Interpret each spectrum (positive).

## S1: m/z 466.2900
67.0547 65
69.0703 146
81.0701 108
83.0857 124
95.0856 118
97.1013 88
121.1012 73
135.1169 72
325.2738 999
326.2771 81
Ion formula C22H45NO7P+; adduct and structure open. Likely class: Glycerophospholipids. Estimated probability 1.00. RT 300 s.
Annotated peaks: 67.0547 C5H7+; 69.0703 C5H9+; 81.0701 C6H9+; 83.0857 C6H11+; 95.0856 C7H11+; 97.1013 C7H13+; 121.1012 C9H13+; 135.1169 C10H15+; 325.2738 C20H37O3+

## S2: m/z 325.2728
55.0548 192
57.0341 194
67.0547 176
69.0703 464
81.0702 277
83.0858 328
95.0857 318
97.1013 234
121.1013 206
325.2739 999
C20H37O3+; most likely C20H38O4 as [M+H-H2O]+. No structure assigned. Likely class: Glycerolipids. Estimated probability 0.90. RT 301 s.
Annotated peaks: 55.0548 C4H7+; 57.0341 C3H5O+; 67.0547 C5H7+; 69.0703 C5H9+; 81.0702 C6H9+; 83.0858 C6H11+; 95.0857 C7H11+; 97.1013 C7H13+; 121.1013 C9H13+; 325.2739 C20H37O3+ (precursor)

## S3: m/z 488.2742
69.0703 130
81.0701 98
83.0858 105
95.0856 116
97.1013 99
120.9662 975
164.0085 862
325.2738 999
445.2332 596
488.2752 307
C22H44NNaO7P+; most likely C22H44NO7P as [M+Na]+. No structure assigned. Likely class: Glycerophospholipids. Estimated probability 0.98. RT 302 s.
Annotated peaks: 69.0703 C5H9+; 81.0701 C6H9+; 83.0858 C6H11+; 95.0856 C7H11+; 97.1013 C7H13+; 164.0085 C2H8NNaO4P+; 325.2738 C20H37O3+; 445.2332 C20H39NaO7P+; 488.2752 C22H44NNaO7P+ (precursor)

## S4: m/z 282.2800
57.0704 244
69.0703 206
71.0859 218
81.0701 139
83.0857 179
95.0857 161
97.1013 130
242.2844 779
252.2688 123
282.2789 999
Tentative composition C18H36NO+. May be an in-source fragment. Estimated probability 0.61. RT 302 s.
Annotated peaks: 57.0704 C4H9+; 69.0703 C5H9+; 71.0859 C5H11+; 81.0701 C6H9+; 83.0857 C6H11+; 95.0857 C7H11+; 97.1013 C7H13+; 252.2688 C17H34N+; 282.2789 C18H36NO+ (precursor)

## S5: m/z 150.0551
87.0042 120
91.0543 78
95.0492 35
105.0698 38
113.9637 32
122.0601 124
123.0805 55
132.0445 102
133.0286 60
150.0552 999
Ion formula C8H8NO2+; adduct and structure open. Estimated probability 0.95. RT 305 s.
Annotated peaks: 91.0543 C7H7+; 95.0492 C6H7O+; 122.0601 C7H8NO+; 132.0445 C8H6NO+; 133.0286 C8H5O2+; 150.0552 C8H8NO2+ (precursor)

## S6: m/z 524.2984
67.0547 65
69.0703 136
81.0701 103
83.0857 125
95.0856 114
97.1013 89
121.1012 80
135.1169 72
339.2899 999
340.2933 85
Ion formula C24H47NO9P+; adduct and structure open. Likely class: Glycerophospholipids. Estimated probability 1.00. RT 307 s.
Annotated peaks: 67.0547 C5H7+; 69.0703 C5H9+; 81.0701 C6H9+; 83.0857 C6H11+; 95.0856 C7H11+; 97.1013 C7H13+; 121.1012 C9H13+; 135.1169 C10H15+; 339.2899 C21H39O3+

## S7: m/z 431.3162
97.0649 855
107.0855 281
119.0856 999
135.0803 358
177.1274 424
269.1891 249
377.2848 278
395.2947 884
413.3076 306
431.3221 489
C27H42O4, [M+H]+: CC(CCCC(C)C1CCC2C3C(O)CC4=CC(=O)CCC4(C)C3CCC12C)C(=O)O or an isomer (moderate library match). The isomer CC(CCCC(C)C1CCC2C3C(O)C=C4CC(=O)CCC4(C)C3CCC12C)C(=O)O fits about as well. (Lipids and lipid-like molecules > Steroids and steroid derivatives). RT 310 s.
Annotated peaks: 97.0649 C6H9O+; 107.0855 C8H11+; 119.0856 C9H11+; 177.1274 C12H17O+; 269.1891 C19H25O+; 377.2848 C27H37O+; 395.2947 C27H39O2+; 413.3076 C27H41O3+

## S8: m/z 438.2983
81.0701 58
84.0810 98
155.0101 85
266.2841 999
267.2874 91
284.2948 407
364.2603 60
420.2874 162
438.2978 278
[M+H]+ of LPE O-16:1, C21H44NO6P; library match, given at the level the spectrum supports. Class: ether lysophosphatidylethanolamine. RT 312 s.
Annotated peaks: 81.0701 C6H9+; 84.0810 C5H10N+; 155.0101 C3H8O5P+; 266.2841 C18H36N+; 284.2948 C18H38NO+; 364.2603 C18H39NO4P+; 420.2874 C21H43NO5P+; 438.2978 C21H45NO6P+ (precursor)

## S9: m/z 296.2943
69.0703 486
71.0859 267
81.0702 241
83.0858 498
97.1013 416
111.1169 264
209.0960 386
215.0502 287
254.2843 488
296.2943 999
Ion formula C19H38NO+; adduct and structure open. Estimated probability 0.98. RT 313 s.
Annotated peaks: 69.0703 C5H9+; 71.0859 C5H11+; 81.0702 C6H9+; 83.0858 C6H11+; 97.1013 C7H13+; 111.1169 C8H15+; 254.2843 C17H36N+; 296.2943 C19H38NO+ (precursor)

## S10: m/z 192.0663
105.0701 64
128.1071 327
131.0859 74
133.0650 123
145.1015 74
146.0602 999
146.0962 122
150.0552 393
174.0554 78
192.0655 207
C10H10NO3+; most likely C10H9NO3 as [M+H]+. No structure assigned. Estimated probability 0.92. RT 313 s.
Candidates for C10H9NO3 [M+H]+, with the chance of each: 5-hydroxyindole-3-acetic acid, O=C(O)Cc1c[nH]c2ccc(O)cc12: 0.10; (2-oxo-2,3-dihydro-1H-indol-3-yl)acetic acid, O=C(O)CC1C(O)=Nc2ccccc21: 0.04; none of these: 0.86
Annotated peaks: 105.0701 C8H9+; 133.0650 C9H9O+; 146.0602 C9H8NO+; 150.0552 C8H8NO2+; 174.0554 C10H8NO2+; 192.0655 C10H10NO3+ (precursor)

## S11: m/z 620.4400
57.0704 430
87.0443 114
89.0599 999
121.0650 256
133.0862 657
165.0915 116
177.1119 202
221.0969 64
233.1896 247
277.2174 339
Level 3: related to the [M+NH4]+ ion of Nonoxynol-9, CCCCCCCCCc1ccc(OCCOCCOCCOCCOCCOCCOCCOCCOCCO)cc1, with -CH2 (-14.0157 Da). (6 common, 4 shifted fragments) So [M+NH4]+ of C32H58O10. The scaffold is a hypothesis. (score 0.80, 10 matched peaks). RT 314 s.
Annotated peaks: 57.0704 C4H9+; 87.0443 C4H7O2+; 89.0599 C4H9O2+; 121.0650 C8H9O+; 133.0862 C6H13O3+; 165.0915 C10H13O2+; 177.1119 C8H17O4+; 233.1896 C16H25O+; 277.2174 C18H29O2+

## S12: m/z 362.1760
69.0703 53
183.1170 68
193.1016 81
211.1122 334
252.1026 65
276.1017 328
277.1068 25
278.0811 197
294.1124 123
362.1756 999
Tentative composition C23H24NO3+. Estimated probability 0.60. RT 316 s.
Annotated peaks: 69.0703 C5H9+; 183.1170 C14H15+; 193.1016 C15H13+; 211.1122 C15H15O+; 252.1026 C16H14NO2+; 276.1017 C18H14NO2+; 278.0811 C17H12NO3+; 294.1124 C18H16NO3+; 362.1756 C23H24NO3+ (precursor)

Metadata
Source: Homo sapiens
Acquired on: Q Exactive
Preparation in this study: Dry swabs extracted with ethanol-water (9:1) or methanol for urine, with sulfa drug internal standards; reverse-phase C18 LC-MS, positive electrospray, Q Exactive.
Material: urine
Clinical group: healthy
Method: C18 positive ESI, Q Exactive
Extract: methanol
Title: Amerindians UrbanizationGradient
